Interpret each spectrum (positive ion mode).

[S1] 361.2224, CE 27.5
129.019:999[C5H5O4+] 185.081:448[C9H13O4+] 157.013:72[C6H5O5+] 245.139:65 57.071:36[C4H9+ (*CCCC)] 189.076:36 147.029:17 139.003:14
Assignment: Tributyl citrate, C18H32O7, [M+H]+, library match (level 2). SMILES CCCCOC(=O)CC(O)(CC(=O)OCCCC)C(=O)OCCCC. Class: Organic acids and derivatives > Carboxylic acids and derivatives. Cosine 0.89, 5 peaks. RT 3.4 min.

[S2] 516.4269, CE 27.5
87.045:999[C4H7O2+] 355.285:523[C21H39O4+] 131.071:485[C6H11O3+] 57.071:411[C4H9+] 71.086:360[C5H11+] 327.253:300[C19H35O4+] 127.112:280[C8H15O+] 85.102:254[C6H13+] 135.081:240[C9H11O+] 179.107:188[C11H15O2+] 133.086:187 89.060:154 241.144:151[C13H21O4+] 145.123:105[C8H17O2+] 175.097:95[C8H15O4+] 155.143:94[C10H19O+] 81.071:81[C6H9+] 95.086:70[C7H11+] 109.102:70[C8H13+] 177.092:66[C11H13O2+] 96.965:65 259.206:65[C18H27O+] 59.050:56[C3H7O+] 104.107:56 67.055:55[C5H7+] 275.238:52[C19H31O+] 221.118:49[C13H17O3+] 303.233:43
Assignment: Ion C29H58NO6+, likely [M+NH4]+ of C29H54O6; structure open. Class: Glycerolipids. Confidence 0.99. RT 3.3 min.

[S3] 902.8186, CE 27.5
603.536:999[C39H71O4+] 95.086:261[C7H11+] 81.071:223[C6H9+] 265.253:190[C18H33O+] 83.086:174[C6H11+] 121.102:157 97.102:157[C7H13+] 135.117:153 109.102:151[C8H13+] 69.071:141[C5H9+] 67.055:93[C5H7+] 111.117:76[C8H15+] 149.133:69 247.243:64[C18H31+] 123.117:59 339.290:55[C21H39O3+] 107.086:52[C8H11+] 79.055:39 67.060:39 93.071:38 605.549:36 601.519:35 71.086:31 151.149:27 137.133:26 165.164:25 89.060:24 603.587:24
Assignment: Lipid: TG 54:3 (C57H104O6, [M+NH4]+). RT 3.3 min.

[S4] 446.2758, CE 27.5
129.055:999[C6H9O3+] 147.065:771[C6H11O4+] 229.144:737[C12H21O4+] 211.133:608[C12H19O3+] 83.086:512[C6H11+] 201.112:480[C10H17O4+] 111.045:466[C6H7O2+] 183.102:328[C10H15O3+] 96.965:294 171.102:264[C9H15O3+] 89.060:220[C4H9O2+] 164.921:216 101.060:198[C5H9O2+] 135.117:196 189.113:179[C9H17O4+] 339.181:170 103.039:169[C4H7O3+] 71.050:159[C4H7O+] 141.091:150[C8H13O2+] 55.055:145[C4H7+] 357.192:144[C18H29O7+] 429.251:137[C22H37O8+] 80.948:133 289.200:126 107.967:121 411.313:119 411.239:117[C22H35O7+] 81.071:116[C6H9+]
Assignment: Ion C22H40NO8+, likely [M+NH4]+ of C22H36O8; structure open. Confidence 0.89. RT 3.3 min.
Structure candidates for C22H36O8 [M+NH4]+, most likely first: O=C1CCCCC(=O)OCCCCOC(=O)CCCCC(=O)OCCCCCCO1 (in silico) (9%); CC1(C)COC(=O)CCCCC(=O)OCC(C)(C)COC(=O)CCCCC(=O)OC1 (4%); O=C1CCCCCCC(=O)OCCCCOC(=O)CCCCC(=O)OCCCCO1 (in silico) (3%); none of these (84%)

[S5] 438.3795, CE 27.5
133.086:999 89.060:900 239.149:344[C10H23O6+] 71.086:151[C5H11+] 177.113:143 57.071:141[C4H9+] 149.118:138 121.086:135 96.965:121 131.070:111[C6H11O3+] 107.071:107[C4H11O3+] 87.045:106[C4H7O2+] 85.102:105[C6H13+] 151.097:86[C6H15O4+] 207.123:86[C9H19O5+] 195.123:70[C8H19O5+] 80.949:63 103.076:55[C5H11O2+] 164.921:44 90.977:43 69.071:41[C5H9+] 216.923:34 121.123:32 87.081:27 107.967:26 59.050:26 361.224:18 274.188:18
Assignment: Ion C23H52NO6+, likely [M+NH4]+ of C23H48O6; structure open. Class: Organooxygen compounds. Confidence 0.92. RT 3.4 min.
Structure candidates for C23H48O6 [M+NH4]+, most likely first: 2-[2-[2-[2-(2-tridecoxyethoxy)ethoxy]ethoxy]ethoxy]ethanol, CCCCCCCCCCCCCOCCOCCOCCOCCOCCO (30%); CCCCCCCCCCCC(C)OCCOCCOCCOCCOCCO (in silico) (7%); none of these (63%)

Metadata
Organism: Homo sapiens
Mass spectrometer: Thermo Q Exactive Orbitrap
Study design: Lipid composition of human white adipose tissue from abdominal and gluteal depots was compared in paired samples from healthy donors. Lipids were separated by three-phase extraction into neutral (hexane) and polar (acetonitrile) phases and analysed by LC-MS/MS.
Extract: hexane phase (neutral lipids)
Material: adipose tissue
Clinical group: healthy
This injection: sample source: Gluteal WAT; extraction phase: HEX
Study: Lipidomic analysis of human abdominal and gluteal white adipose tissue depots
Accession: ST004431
